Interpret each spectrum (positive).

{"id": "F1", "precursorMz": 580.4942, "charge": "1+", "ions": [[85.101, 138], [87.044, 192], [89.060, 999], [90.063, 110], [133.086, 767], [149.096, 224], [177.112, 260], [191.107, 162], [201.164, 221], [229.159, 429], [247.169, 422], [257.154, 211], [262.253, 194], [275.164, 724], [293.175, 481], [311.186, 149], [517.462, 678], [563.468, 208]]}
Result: Likely formula C35H62O5 ([M+NH4]+, ion C35H66NO5+). Estimated probability 0.95. RT = 422 s CE 35.
Fragment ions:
  85.101 C6H13+
  87.044 C4H7O2+
  149.096 C10H13O+
  191.107 C12H15O2+
  201.164 C15H21+
  229.159 C16H21O+
  247.169 C16H23O2+
  257.154 C17H21O2+
  262.253 C18H32N+
  275.164 C17H23O3+
  293.175 C17H25O4+
  311.186 C17H27O5+
  517.462 C34H61O3+ loss of CH5NO2
  563.468 C35H63O5+ loss of NH3

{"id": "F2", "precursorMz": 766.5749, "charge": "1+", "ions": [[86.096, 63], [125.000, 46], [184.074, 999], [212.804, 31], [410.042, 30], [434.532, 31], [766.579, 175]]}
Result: [M+H]+ of PC O-36:5, C44H80NO7P (rule-based lipid annotation). RT = 423 s CE 35.
Fragment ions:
  86.096 C5H12N+
  125.000 C2H6O4P+
  184.074 C5H15NO4P+
  766.579 C44H81NO7P+ precursor

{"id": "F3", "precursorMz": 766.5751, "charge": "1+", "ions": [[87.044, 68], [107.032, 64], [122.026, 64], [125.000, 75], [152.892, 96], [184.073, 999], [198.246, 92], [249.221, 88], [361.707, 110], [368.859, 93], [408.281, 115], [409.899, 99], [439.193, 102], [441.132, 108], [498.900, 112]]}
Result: Level 3: PC O-36:5 | C44H80NO7P | [M+H]+. RT = 423 s CE 35.
Fragment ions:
  87.044 C4H7O2+
  125.000 C2H6O4P+
  184.073 C5H15NO4P+
  249.221 C17H29O+

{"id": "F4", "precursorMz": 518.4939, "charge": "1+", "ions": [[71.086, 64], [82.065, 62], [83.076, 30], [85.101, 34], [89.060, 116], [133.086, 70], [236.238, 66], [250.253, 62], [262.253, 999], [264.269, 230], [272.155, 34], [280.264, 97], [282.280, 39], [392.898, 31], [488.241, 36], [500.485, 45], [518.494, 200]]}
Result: The ion is C34H64NO2+. Estimated probability 1.00. RT = 423 s CE 35.
Fragment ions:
  71.086 C5H11+
  82.065 C5H8N+
  236.238 C16H30N+
  250.253 C17H32N+
  262.253 C18H32N+
  264.269 C18H34N+
  280.264 C18H34NO+
  518.494 C34H64NO2+ precursor

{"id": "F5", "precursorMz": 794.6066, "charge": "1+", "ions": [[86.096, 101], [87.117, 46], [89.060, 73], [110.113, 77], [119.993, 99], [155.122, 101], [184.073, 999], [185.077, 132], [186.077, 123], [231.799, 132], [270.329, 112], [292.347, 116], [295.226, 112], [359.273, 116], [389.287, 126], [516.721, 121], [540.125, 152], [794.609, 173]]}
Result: Level 3: PC O-38:5 | C46H84NO7P | [M+H]+. RT = 424 s CE 35.
Fragment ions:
  86.096 C5H12N+
  87.117 C6H15+
  184.073 C5H15NO4P+
  295.226 C18H31O3+
  359.273 C27H35+
  794.609 C46H85NO7P+ precursor

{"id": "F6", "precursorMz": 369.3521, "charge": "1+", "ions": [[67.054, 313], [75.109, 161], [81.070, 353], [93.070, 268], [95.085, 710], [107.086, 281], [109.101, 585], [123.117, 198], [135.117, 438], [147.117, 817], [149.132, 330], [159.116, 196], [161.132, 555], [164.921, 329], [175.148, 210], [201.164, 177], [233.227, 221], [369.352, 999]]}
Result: The ion is C27H45+. Estimated probability 1.00. RT = 424 s CE 35.
Fragment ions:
  67.054 C5H7+
  81.070 C6H9+
  93.070 C7H9+
  95.085 C7H11+
  107.086 C8H11+
  109.101 C8H13+
  123.117 C9H15+
  135.117 C10H15+
  147.117 C11H15+
  149.132 C11H17+
  159.116 C12H15+
  161.132 C12H17+
  175.148 C13H19+
  201.164 C15H21+
  233.227 C17H29+
  369.352 C27H45+ precursor

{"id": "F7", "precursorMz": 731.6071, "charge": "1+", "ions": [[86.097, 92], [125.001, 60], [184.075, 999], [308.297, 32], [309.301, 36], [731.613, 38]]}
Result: Lipid: SM 36:1;O2 (C41H83N2O6P, [M+H]+). RT = 424 s CE 35.
Fragment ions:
  86.097 C5H12N+
  125.001 C2H6O4P+
  184.075 C12H10NO+
  731.613 C41H84N2O6P+ precursor

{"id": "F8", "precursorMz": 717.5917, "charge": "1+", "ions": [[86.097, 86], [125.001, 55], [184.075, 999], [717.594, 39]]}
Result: Level 3: SM 35:1;O2 | C40H81N2O6P | [M+H]+. RT = 424 s CE 35.
Fragment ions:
  86.097 C5H12N+
  125.001 C2H6O4P+
  184.075 C12H10NO+
  717.594 C40H82N2O6P+ precursor

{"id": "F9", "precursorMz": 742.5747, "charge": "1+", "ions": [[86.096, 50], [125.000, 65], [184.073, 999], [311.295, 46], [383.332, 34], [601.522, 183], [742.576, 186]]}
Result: Level 3: PC O-34:3 | C42H80NO7P | [M+H]+. RT = 426 s CE 35.
Fragment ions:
  86.096 C5H12N+
  125.000 C2H6O4P+
  184.073 C5H15NO4P+
  311.295 C20H39O2+
  742.576 C42H81NO7P+ precursor

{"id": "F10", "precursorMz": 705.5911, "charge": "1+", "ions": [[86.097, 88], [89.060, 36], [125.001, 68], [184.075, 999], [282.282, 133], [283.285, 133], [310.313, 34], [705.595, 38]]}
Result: The ion is C39H82N2O6P+. Estimated probability 1.00. RT = 426 s CE 35.
Fragment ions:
  86.097 C5H12N+
  125.001 C2H6O4P+
  184.075 C12H10NO+
  705.595 C39H82N2O6P+ precursor

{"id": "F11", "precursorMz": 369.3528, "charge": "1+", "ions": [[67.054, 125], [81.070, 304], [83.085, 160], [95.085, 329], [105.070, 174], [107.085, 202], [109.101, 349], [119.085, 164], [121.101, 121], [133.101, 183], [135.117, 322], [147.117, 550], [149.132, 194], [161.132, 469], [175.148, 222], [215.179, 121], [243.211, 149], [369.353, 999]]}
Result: The ion is C27H45+. Estimated probability 1.00. RT = 427 s CE 35.
Fragment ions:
  67.054 C5H7+
  81.070 C6H9+
  83.085 C6H11+
  95.085 C7H11+
  105.070 C8H9+
  107.085 C8H11+
  109.101 C8H13+
  119.085 C9H11+
  121.101 C9H13+
  135.117 C10H15+
  147.117 C11H15+
  149.132 C11H17+
  161.132 C12H17+
  175.148 C13H19+
  215.179 C16H23+
  243.211 C18H27+
  369.353 C27H45+ precursor

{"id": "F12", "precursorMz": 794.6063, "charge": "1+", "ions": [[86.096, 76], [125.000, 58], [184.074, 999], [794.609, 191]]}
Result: Lipid: PC O-38:5 (C46H84NO7P, [M+H]+). RT = 427 s CE 35.
Fragment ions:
  86.096 C5H12N+
  125.000 C2H6O4P+
  184.074 C5H15NO4P+
  794.609 C46H85NO7P+ precursor

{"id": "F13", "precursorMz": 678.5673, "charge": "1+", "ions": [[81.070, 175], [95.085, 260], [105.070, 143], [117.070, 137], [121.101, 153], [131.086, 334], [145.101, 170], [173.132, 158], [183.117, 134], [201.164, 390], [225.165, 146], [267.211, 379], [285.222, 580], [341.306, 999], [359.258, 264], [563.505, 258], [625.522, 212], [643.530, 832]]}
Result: Best ion formula, uncertain: C41H76NO6+. RT = 427 s CE 35.
Fragment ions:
  81.070 C6H9+
  95.085 C7H11+
  105.070 C8H9+
  117.070 C9H9+
  121.101 C9H13+
  131.086 C10H11+
  145.101 C11H13+
  173.132 C13H17+
  183.117 C14H15+
  201.164 C15H21+
  267.211 C20H27+
  285.222 C20H29O+
  341.306 C21H41O3+
  359.258 C23H35O3+
  563.505 C36H67O4+
  643.530 C41H71O5+ loss of H2O + NH3

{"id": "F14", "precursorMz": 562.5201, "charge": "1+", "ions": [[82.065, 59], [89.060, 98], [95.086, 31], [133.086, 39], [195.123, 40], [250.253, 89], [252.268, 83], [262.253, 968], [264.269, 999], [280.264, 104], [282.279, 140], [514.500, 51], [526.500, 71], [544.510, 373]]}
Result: Likely formula C36H67NO3 ([M+H]+, ion C36H68NO3+). Estimated probability 0.92. RT = 428 s CE 35.
Fragment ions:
  82.065 C5H8N+
  250.253 C17H32N+
  252.268 C17H34N+
  262.253 C18H32N+
  264.269 C18H34N+
  280.264 C18H34NO+
  282.279 C18H36NO+
  514.500 C35H64NO+ loss of CH4O2
  526.500 C36H64NO+ loss of 2 H2O
  544.510 C36H66NO2+ loss of H2O

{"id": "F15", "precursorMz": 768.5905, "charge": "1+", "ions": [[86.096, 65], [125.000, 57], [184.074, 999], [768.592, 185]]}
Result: The ion is C44H83NO7P+. Class: Glycerophospholipids. Estimated probability 0.96. RT = 429 s CE 35.
Fragment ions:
  86.096 C5H12N+
  125.000 C2H6O4P+
  184.074 C5H15NO4P+
  768.592 C44H83NO7P+ precursor

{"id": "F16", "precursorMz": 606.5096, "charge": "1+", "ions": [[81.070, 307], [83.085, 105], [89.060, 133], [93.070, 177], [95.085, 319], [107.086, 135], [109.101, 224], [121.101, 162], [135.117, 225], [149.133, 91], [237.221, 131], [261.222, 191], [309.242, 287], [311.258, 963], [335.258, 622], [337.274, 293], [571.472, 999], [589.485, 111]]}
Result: [M+NH4]+ of DG 34:4, C37H64O5 (rule-based lipid annotation). RT = 430 s CE 35.
Fragment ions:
  81.070 C6H9+
  83.085 C6H11+
  93.070 C7H9+
  95.085 C7H11+
  107.086 C8H11+
  109.101 C8H13+
  121.101 C9H13+
  135.117 C10H15+
  149.133 C11H17+
  237.221 C16H29O+
  261.222 C18H29O+
  309.242 C19H33O3+
  311.258 C19H35O3+
  335.258 C21H35O3+
  337.274 C21H37O3+
  571.472 C37H63O4+ loss of H2O + NH3
  589.485 C37H65O5+ loss of NH3

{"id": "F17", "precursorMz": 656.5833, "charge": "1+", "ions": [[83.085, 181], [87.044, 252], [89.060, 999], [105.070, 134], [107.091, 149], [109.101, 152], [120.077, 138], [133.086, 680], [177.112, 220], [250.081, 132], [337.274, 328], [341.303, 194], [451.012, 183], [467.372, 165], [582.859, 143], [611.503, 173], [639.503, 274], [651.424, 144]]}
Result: The ion is C39H78NO6+. Estimated probability 0.92. RT = 430 s CE 35.
Fragment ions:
  83.085 C6H11+
  87.044 C4H7O2+
  105.070 C8H9+
  109.101 C8H13+
  337.274 C21H37O3+

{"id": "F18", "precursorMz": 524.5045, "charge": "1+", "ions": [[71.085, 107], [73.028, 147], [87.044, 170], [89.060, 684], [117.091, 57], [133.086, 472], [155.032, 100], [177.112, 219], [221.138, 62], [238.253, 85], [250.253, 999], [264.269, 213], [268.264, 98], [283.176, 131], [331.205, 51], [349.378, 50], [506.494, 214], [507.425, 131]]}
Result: [M+H]+ of Cer 33:1;O2, C33H65NO3. Estimated probability 0.92. RT = 431 s CE 35.
Fragment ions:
  71.085 C5H11+
  73.028 C3H5O2+
  87.044 C4H7O2+
  117.091 C6H13O2+
  238.253 C16H32N+
  250.253 C17H32N+
  264.269 C18H34N+
  268.264 C17H34NO+
  506.494 C33H64NO2+ loss of H2O

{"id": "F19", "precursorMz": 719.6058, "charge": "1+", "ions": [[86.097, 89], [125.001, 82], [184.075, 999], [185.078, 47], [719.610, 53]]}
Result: SM 35:0;O2, C40H83N2O6P, [M+H]+; sphingomyelin by its class-specific fragments. RT = 432 s CE 35.
Fragment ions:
  86.097 C5H12N+
  125.001 C2H6O4P+
  184.075 C12H10NO+
  719.610 C40H84N2O6P+ precursor

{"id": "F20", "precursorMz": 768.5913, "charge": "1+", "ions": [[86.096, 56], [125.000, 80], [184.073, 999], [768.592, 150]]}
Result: Lipid: PC O-36:4 (C44H82NO7P, [M+H]+). RT = 433 s CE 35.
Fragment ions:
  86.096 C5H12N+
  125.000 C2H6O4P+
  184.073 C5H15NO4P+
  768.592 C44H83NO7P+ precursor

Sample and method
Sample origin: Homo sapiens
MS platform: Obitrap ID-X Tribrid
Decomposition stage: Fresh
Clinical group: deceased body donor
Time: 2-10 days (fresh, pre-placement)
Material: tibial bone
Method: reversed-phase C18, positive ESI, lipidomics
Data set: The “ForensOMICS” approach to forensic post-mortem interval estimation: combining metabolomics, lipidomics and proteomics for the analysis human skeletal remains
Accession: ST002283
